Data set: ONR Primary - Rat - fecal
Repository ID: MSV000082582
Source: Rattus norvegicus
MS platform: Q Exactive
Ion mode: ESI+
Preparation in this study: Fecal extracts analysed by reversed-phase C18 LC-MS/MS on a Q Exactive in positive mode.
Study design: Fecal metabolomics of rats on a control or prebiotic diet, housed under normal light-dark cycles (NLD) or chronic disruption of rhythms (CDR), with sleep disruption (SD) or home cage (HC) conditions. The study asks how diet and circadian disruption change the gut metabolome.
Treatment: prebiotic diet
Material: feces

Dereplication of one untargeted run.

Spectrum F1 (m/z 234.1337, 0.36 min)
**S [above 40% of base peak]** 138.0914 [C8H12NO+], 234.1340 [C10H20NO5+ precursor]
**M [10-40%]** 84.0810 [C5H10N+], 86.0965 [C5H12N+], 98.0601 [C5H8NO+], 101.0597 [C5H9O2+], 198.1125 [C10H16NO3+], 216.1232 [C10H18NO4+]
**W [below 10%]** 55.0548 [C4H7+], 116.0706 [C5H10NO2+], 130.0867 [C6H12NO2+], 152.1072 [C9H14NO+], 174.1119 [C8H16NO3+], 180.1021 [C10H14NO2+]
Assignment: Likely formula C10H19NO5 ([M+H]+, ion C10H20NO5+). Confidence 0.98.

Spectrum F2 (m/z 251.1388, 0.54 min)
**S [above 40% of base peak]** 251.1391 [C13H19N2O3+ precursor]
**M [10-40%]** 233.1285 [C13H17N2O2+]
**W [below 10%]** 55.0547 [C4H7+], 70.0655 [C4H8N+], 72.0812 [C4H10N+], 84.0809 [C5H10N+], 84.9600, 101.0600 [C5H9O2+], 133.0761 [C8H9N2+], 136.0617, 151.0867 [C8H11N2O+], 152.0707 [C8H10NO2+], 189.1021 [C11H13N2O+], 232.9264
Assignment: The ion is C13H19N2O3+. Confidence 0.99.

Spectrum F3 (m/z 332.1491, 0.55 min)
**S [above 40% of base peak]** 332.1494 [C18H22NO5+ precursor]
**M [10-40%]** 55.0547 [C4H7+], 84.0810 [C5H10N+], 86.0967 [C5H12N+], 101.0599 [C5H9O2+], 232.0975 [C13H14NO3+], 301.1302 [C17H19NO4+•]
**W [below 10%]** 70.0656 [C4H8N+], 104.8465, 130.0862 [C6H12NO2+], 136.0621, 168.1023 [C9H14NO2+], 172.0974 [C8H14NO3+], 202.0863 [C12H12NO2+]
Assignment: Ion formula probably C18H22NO5+. Confidence 0.72.

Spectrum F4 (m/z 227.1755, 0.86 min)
**S [above 40% of base peak]** 227.1754 [C12H23N2O2+ precursor]
**M [10-40%]** 96.0807 [C6H10N+], 114.0912 [C6H12NO+], 209.1644 [C12H21N2O+]
**W [below 10%]** 84.9413, 89.9140, 100.9738, 101.0600 [C5H9O2+], 105.8581, 108.1232, 110.9208, 126.0550 [C6H8NO2+], 133.0316, 203.9403
Assignment: The ion is C12H23N2O2+. Confidence 1.00.

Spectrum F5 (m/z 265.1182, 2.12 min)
**S [above 40% of base peak]** 265.1183 [C13H17N2O4+ precursor]
**M [10-40%]** 189.1024 [C11H13N2O+], 221.0924 [C11H13N2O3+], 247.1076 [C13H15N2O3+]
**W [below 10%]** 191.0822 [C10H11N2O2+], 207.1135 [C11H15N2O2+], 217.0978 [C12H13N2O2+], 219.1129 [C12H15N2O2+], 235.1081 [C12H15N2O3+], 248.1113
Assignment: Ion formula probably C13H17N2O4+. Confidence 0.79.

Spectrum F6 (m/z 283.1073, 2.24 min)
**S [above 40% of base peak]** 146.0602 [C9H8NO+], 188.0707 [C11H10NO2+]
**M [10-40%]** 96.0445 [C5H6NO+]
**W [below 10%]** 89.0598, 118.0653 [C8H8N+], 144.0807 [C10H10N+], 283.1112 [C16H15N2O3+ precursor]
Assignment: The ion is C16H15N2O3+. Confidence 0.94.
Ranked candidates for C16H15N2O3 [M]+: O=C(O)C(Cc1c[nH]c2ccccc12)[n+]1cccc(O)c1 (in silico), p=0.23; other, p=0.77

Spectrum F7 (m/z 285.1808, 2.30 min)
**S [above 40% of base peak]** 285.1808 [C14H25N2O4+ precursor]
**M [10-40%]** 101.0598 [C5H9O2+], 168.1019 [C9H14NO2+]
**W [below 10%]** 55.0549 [C4H7+], 70.0654 [C4H8N+], 83.0492 [C5H7O+], 86.0966 [C5H12N+], 108.0808 [C7H10N+], 122.0961 [C8H12N+], 135.0917 [C8H11N2+], 142.1224 [C8H16NO+], 150.0915 [C9H12NO+], 158.1185 [C8H16NO2+], 186.0914 [C12H12NO+]
Assignment: Ion formula probably C14H25N2O4+. Confidence 0.58.
Ranked candidates for C14H24N2O4 [M+H]+: O=C(O)CCCCN=CCCC=NCCCCC(=O)O (in silico), p=0.13; other, p=0.87

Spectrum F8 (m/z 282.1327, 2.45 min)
**S [above 40% of base peak]** 236.1281 [C13H18NO3+]
**M [10-40%]** 190.1228 [C12H16NO+], 218.1182 [C13H16NO2+], 220.1336 [C13H18NO2+], 254.1388 [C13H20NO4+]
**W [below 10%]** 84.0809 [C5H10N+], 86.0967 [C5H12N+], 87.8959, 111.1005, 121.0855 [C5H13O3+], 121.9695, 164.0704 [C9H10NO2+], 206.0396, 237.1312
Assignment: Ion formula probably C14H20NO5+. Confidence 0.60.

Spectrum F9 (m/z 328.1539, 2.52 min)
**S [above 40% of base peak]** 228.1028 [C14H14NO2+], 328.1546 [C19H22NO4+ precursor]
**M [10-40%]** 101.0598 [C5H9O2+], 264.8735
**W [below 10%]** 84.0810 [C5H10N+], 86.0732, 159.1354, 221.8964, 236.8795, 242.7560, 298.0176
Assignment: The ion is C19H22NO4+. Confidence 0.94.
Ranked candidates: Cc1c2n(c(OCC3COCCO3)cc1=O)CCc1ccccc1-2 as [M+H]+, p=0.06; COc1cc(C=Cc2cc[n+](CCCCC(=O)O)cc2)ccc1O as [M]+, p=0.04; other, p=0.90

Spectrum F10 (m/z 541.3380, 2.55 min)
**S [above 40% of base peak]** 191.0703 [C11H11O3+], 541.3387 [C30H45N4O5+ precursor]
**M [10-40%]** 112.1121 [C7H14N+], 129.1387 [C7H17N2+], 248.1277 [C14H18NO3+], 377.2545 [C20H33N4O3+]
**W [below 10%]** 84.0810 [C5H10N+], 98.0965 [C6H12N+], 151.0755 [C9H11O2+], 155.1180 [C8H15N2O+], 206.1172 [C12H16NO2+], 303.1716 [C17H23N2O3+], 319.2024 [C18H27N2O3+], 362.2436 [C20H32N3O3+]
Assignment: Likely formula C30H44N4O5 ([M+H]+, ion C30H45N4O5+). Confidence 0.90.

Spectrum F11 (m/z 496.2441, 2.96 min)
**S [above 40% of base peak]** 496.2455 [C27H34N3O6+ precursor]
**M [10-40%]** 175.0387 [C10H7O3+], 351.0881 [C20H15O6+], 408.1440 [C23H22NO6+]
**W [below 10%]** 70.0655 [C4H8N+], 72.0816 [C4H10N+], 149.0599 [C9H9O2+], 325.1061 [C19H17O5+], 362.7248
Assignment: Likely formula C27H33N3O6 ([M+H]+, ion C27H34N3O6+). Confidence 0.90.
Ranked candidates for C27H33N3O6 [M+H]+: COc1c2ccc(c1OC)Oc1cc(ccc1O)C=CC(=O)NCCCNCCCCNC(=O)C=C2, p=0.09; COc1ccc2cc1Oc1cc(cc(OC)c1O)C=CC(=O)NCCCCNCCCNC(=O)C=C2, p=0.06; COc1cc2ccc1Oc1cc(cc(OC)c1O)C=CC(=O)NCCCCNCCCNC(=O)C=C2 (in silico), p=0.04; COc1cc2ccc1Oc1cc(cc(OC)c1O)C=CC(=O)NCCCNCCCCNC(=O)C=C2 (in silico), p=0.03; other, p=0.78

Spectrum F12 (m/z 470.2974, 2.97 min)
**S [above 40% of base peak]** 70.0655 [C4H8N+], 229.1548 [C11H21N2O3+]
**M [10-40%]** 86.0965 [C5H12N+], 143.1186 [C7H15N2O+], 171.1124 [C8H15N2O2+]
**W [below 10%]** 169.0974 [C8H13N2O2+], 300.1928 [C14H26N3O4+]
Assignment: Likely formula C22H39N5O6 ([M+H]+, ion C22H40N5O6+). Class: Polypeptides. Confidence 0.98.

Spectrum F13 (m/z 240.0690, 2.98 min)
**S [above 40% of base peak]** 164.0707 [C9H10NO2+]
**M [10-40%]** 120.0811 [C8H10N+], 131.0165 [C5H7O2S+], 212.0739 [C10H14NO2S+], 240.0690 [C11H14NO3S+ precursor]
**W [below 10%]** 83.0130 [C4H3O2+], 91.9117, 93.0694 [C7H9+], 110.0605 [C6H8NO+], 166.0682 [C9H12NS+], 192.0659 [C10H10NO3+]
Assignment: Ion formula probably C11H14NO3S+. Confidence 0.58.
Ranked candidates for C11H13NO3S [M+H]+: CSCCC1C(=O)OCc2ccc(C=O)n21, p=0.10; other, p=0.90

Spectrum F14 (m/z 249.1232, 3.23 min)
**S [above 40% of base peak]** 205.0973 [C11H13N2O2+], 249.1234 [C13H17N2O3+ precursor]
**M [10-40%]** 203.1180 [C12H15N2O+], 231.1131 [C13H15N2O2+]
**W [below 10%]** 175.1230 [C11H15N2+], 188.0945, 204.1208, 206.1005, 232.1158
Assignment: Likely formula C13H16N2O3 ([M+H]+, ion C13H17N2O3+). Confidence 0.93.
Ranked candidates for C13H16N2O3 [M+H]+: Cc1cc2c(cc1C)n(CCO)c(=O)c(=O)n2C (in silico), p=0.14; other, p=0.86

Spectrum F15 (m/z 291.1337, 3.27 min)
**S [above 40% of base peak]** 291.1352 [C15H19N2O4+ precursor]
**M [10-40%]** 83.0861 [C6H11+], 126.0915 [C7H12NO+], 263.1382 [C14H19N2O3+]
**W [below 10%]** 71.0347, 109.1019 [C8H13+], 121.0649 [C8H9O+], 144.9222, 166.0870 [C9H12NO2+], 227.1441, 245.1532
Assignment: The ion is C15H19N2O4+. Confidence 0.99.

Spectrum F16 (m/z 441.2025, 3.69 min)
**S [above 40% of base peak]** 177.0549 [C10H9O3+]
**M [10-40%]** 145.0285 [C9H5O2+], 265.1554 [C14H21N2O3+]
**W [below 10%]** 70.0657 [C4H8N+], 114.0913 [C6H12NO+], 157.0974 [C7H13N2O2+], 423.3228
Assignment: Likely formula C24H28N2O6 ([M+H]+, ion C24H29N2O6+). Class: Cinnamic acids and derivatives. Confidence 0.94.
Ranked candidates for C24H28N2O6 [M+H]+: Diferuloyl putrescine, COc1cc(C=CC(=O)NCCCCNC(=O)C=Cc2ccc(O)c(OC)c2)ccc1O, p=0.30; COc1cc(C=CC(=O)N(CCCCN)C(=O)C=Cc2ccc(O)c(OC)c2)ccc1O, p=0.03; COc1cc(C=CC(=O)NCCC(O)CCNC(=O)C=Cc2ccc(O)cc2)ccc1O, p=0.03; other, p=0.64

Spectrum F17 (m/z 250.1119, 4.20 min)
**S [above 40% of base peak]** 182.0495 [C6H8N5S+], 250.1123 [C11H16N5S+ precursor]
**M [10-40%]** 69.0703 [C5H9+]
**W [below 10%]** 194.0494 [C7H8N5S+]
Assignment: Likely formula C11H15N5S ([M+H]+, ion C11H16N5S+). Confidence 0.97.
Ranked candidates for C11H15N5S [M+H]+: N-(3-methylbut-2-enyl)-2-methylsulfanyl-7H-purin-6-amine, CSc1nc(NCC=C(C)C)c2[nH]cnc2n1, p=0.22; other, p=0.78

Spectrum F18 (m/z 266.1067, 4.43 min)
**S [above 40% of base peak]** 198.0446 [C6H8N5OS+], 210.0448 [C7H8N5OS+], 266.1074 [C11H16N5OS+ precursor]
**M [10-40%]** 69.0702 [C5H9+]
**W [below 10%]** 123.0440, 133.1015, 163.0748, 249.1481
Assignment: Likely formula C11H15N5OS ([M+H]+, ion C11H16N5OS+). Class: Imidazopyrimidines. Confidence 0.96.
Ranked candidates for C11H15N5OS [M+H]+: CSc1nc(NCC=C(C)C)c2[nH]c(=O)[nH]c2n1 (in silico), p=0.14; other, p=0.86

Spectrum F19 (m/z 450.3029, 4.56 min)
**S [above 40% of base peak]** 432.2933 [C26H42NO2S+], 433.2780 [C26H41O3S+], 450.3040 [C26H44NO3S+ precursor]
**M [10-40%]** 81.0700 [C6H9+], 113.0424 [C6H9S+], 114.0372 [C5H8NS+], 159.1166 [C12H15+], 387.2351 [C24H35O2S+], 415.2665 [C26H39O2S+]
**W [below 10%]** 95.0858 [C7H11+], 146.0571, 147.1173 [C11H15+], 157.1014 [C12H13+], 353.2450
Assignment: Ion formula probably C26H44NO3S+. Confidence 0.70.

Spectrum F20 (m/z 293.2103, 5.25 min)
**S [above 40% of base peak]** 95.0857 [C7H11+], 275.2008 [C18H27O2+], 293.2120 [C18H29O3+ precursor]
**M [10-40%]** 67.0547 [C5H7+], 81.0702 [C6H9+], 91.9137, 107.0855 [C8H11+], 109.1012 [C8H13+], 119.0854 [C9H11+], 121.1014 [C9H13+], 131.0852 [C10H11+], 151.1122 [C10H15O+], 153.0908, 167.1073 [C10H15O2+]
Assignment: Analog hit: 8-hydroxy-8-(3-octyloxiran-2-yl)octanoic acid | CCCCCCCCC1OC1C(O)CCCCCCC(=O)O | [M+H-2H2O]+ | delta +13.9793 | +O -H2. (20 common, 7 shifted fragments) That gives C18H29O3+. The scaffold is a hypothesis.

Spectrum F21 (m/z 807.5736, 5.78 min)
**S [above 40% of base peak]** 415.2816 [C24H40NaO4+]
**M [10-40%]** 413.2652 [C24H38NaO4+], 416.2860
**W [below 10%]** 414.2706
Assignment: The ion is C48H80NaO8+. Class: Steroids and steroid derivatives. Confidence 1.00.

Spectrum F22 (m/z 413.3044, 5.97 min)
**S [above 40% of base peak]** 147.1167 [C11H15+], 413.3060 [C27H41O3+ precursor]
**M [10-40%]** 81.0700, 95.0856 [C7H11+], 107.0856 [C8H11+], 109.1010 [C8H13+], 113.0959, 119.0853 [C9H11+], 121.1011 [C9H13+], 135.1169 [C10H15+], 159.1169 [C12H15+], 161.1326 [C12H17+], 215.1792 [C16H23+], 255.2102 [C19H27+]
Assignment: Level 3: related to the [M+H-2H2O]+ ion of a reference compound, CC(CCC(O)C(C)C(=O)O)C1CCC2C3C(O)CC4CC(O)CCC4(C)C3CCC12C, with -H2 (-2.0157 Da). (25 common, 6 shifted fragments) That gives C27H41O3+. Treat the relationship as a lead only.

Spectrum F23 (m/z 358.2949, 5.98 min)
**S [above 40% of base peak]** 81.0493, 95.0859 [C7H11+], 109.1015 [C8H13+], 121.1009 [C9H13+], 135.1172 [C10H15+], 149.1320 [C11H17+], 200.0657, 274.1104, 289.7979
Assignment: The ion is C20H40NO4+. Confidence 0.92.

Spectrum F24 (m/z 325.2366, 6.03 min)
**S [above 40% of base peak]** 81.0701 [C6H9+], 95.0855 [C7H11+], 121.1010 [C9H13+], 153.0909, 167.1067, 275.2005 [C18H27O2+], 293.2104 [C18H29O3+]
**M [10-40%]** 67.0546 [C5H7+], 93.0700 [C7H9+], 107.0852 [C8H11+], 109.1011 [C8H13+], 131.0857 [C10H11+], 133.1011 [C10H13+], 139.1117 [C9H15O+]
Assignment: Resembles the [M+H-H2O]+ spectrum of FA 18:2;O3 (m/z 311.2217); the precursor differs by +CH2. 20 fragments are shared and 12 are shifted. That gives C19H33O4+. Treat the relationship as a lead only.

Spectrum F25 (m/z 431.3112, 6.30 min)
**S [above 40% of base peak]** 145.0608 [C5H9N2O3+]
**M [10-40%]** 60.0448 [C2H6NO+], 90.9770, 106.0499 [C3H8NO3+], 116.0341 [C4H6NO3+], 158.9643, 226.9519, 280.2642 [C18H34NO+], 298.2736 [C18H36NO2+], 326.2682 [C19H36NO3+], 395.2902 [C22H39N2O4+], 413.3015 [C22H41N2O5+]
**W [below 10%]** 163.0712 [C5H11N2O4+]
Assignment: Likely formula C22H42N2O6 ([M+H]+, ion C22H43N2O6+). Class: Carboxylic acids and derivatives. Confidence 1.00.
Ranked candidates for C22H42N2O6 [M+H]+: N-3-hydroxy-13-methyl-hexadecanoyl glycyl-serine, CC(C)CCCCCCCCCCCC(O)CC(=O)NCC(=O)NC(CO)C(=O)O, p=0.30; CCCCCCCCCCCCCCC(O)CC(=O)NCC(=O)NC(CO)C(=O)O (in silico), p=0.03; CCCC(C)CCCCCCCCCC(O)CC(=O)NCC(=O)NC(CO)C(=O)O, p=0.03; other, p=0.64

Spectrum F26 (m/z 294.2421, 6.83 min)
**S [above 40% of base peak]** 294.2424 [C18H32NO2+ precursor]
**M [10-40%]** 276.2320 [C18H30NO+]
**W [below 10%]** 68.0498 [C4H6N+], 80.0496 [C5H6N+], 90.9767, 94.0651 [C6H8N+], 138.1278 [C9H16N+], 150.1278 [C10H16N+], 158.9641, 206.1539 [C13H20NO+], 220.1699 [C14H22NO+], 224.1647 [C13H22NO2+], 277.2359
Assignment: Likely formula C18H31NO2 ([M+H]+, ion C18H32NO2+). Confidence 0.97.

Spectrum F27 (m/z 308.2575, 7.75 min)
**S [above 40% of base peak]** 308.2581 [C19H34NO2+ precursor]
**M [10-40%]** 150.1279 [C10H16N+], 276.2319 [C18H30NO+]
**W [below 10%]** 80.0496 [C5H6N+], 90.9767, 94.0653 [C6H8N+], 138.1275 [C9H16N+], 151.1317, 206.1537 [C13H20NO+], 220.1700 [C14H22NO+], 250.1796 [C15H24NO2+], 277.2363
Assignment: Likely formula C19H33NO2 ([M+H]+, ion C19H34NO2+). Confidence 0.96.
Ranked candidates for C19H33NO2 [M+H]+: methyl 9-(5-pentyl-1H-pyrrol-2-yl)nonanoate, CCCCCc1ccc(CCCCCCCCC(=O)OC)[nH]1, p=0.35; CCCCCc1cc(CCCCCCCCC(=O)OC)c[nH]1 (in silico), p=0.03; other, p=0.62

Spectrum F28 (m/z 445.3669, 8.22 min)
**S [above 40% of base peak]** 165.0911 [C10H13O2+]
**M [10-40%]** 69.0703 [C5H9+], 163.1117 [C11H15O+], 191.1069 [C12H15O2+]
**W [below 10%]** 83.0856 [C6H11+], 97.1013 [C7H13+], 149.0963 [C10H13O+], 151.0755 [C9H11O2+], 177.0912 [C11H13O2+], 205.1223 [C13H17O2+]
Assignment: The ion is C29H49O3+. Class: Prenol lipids. Confidence 1.00.
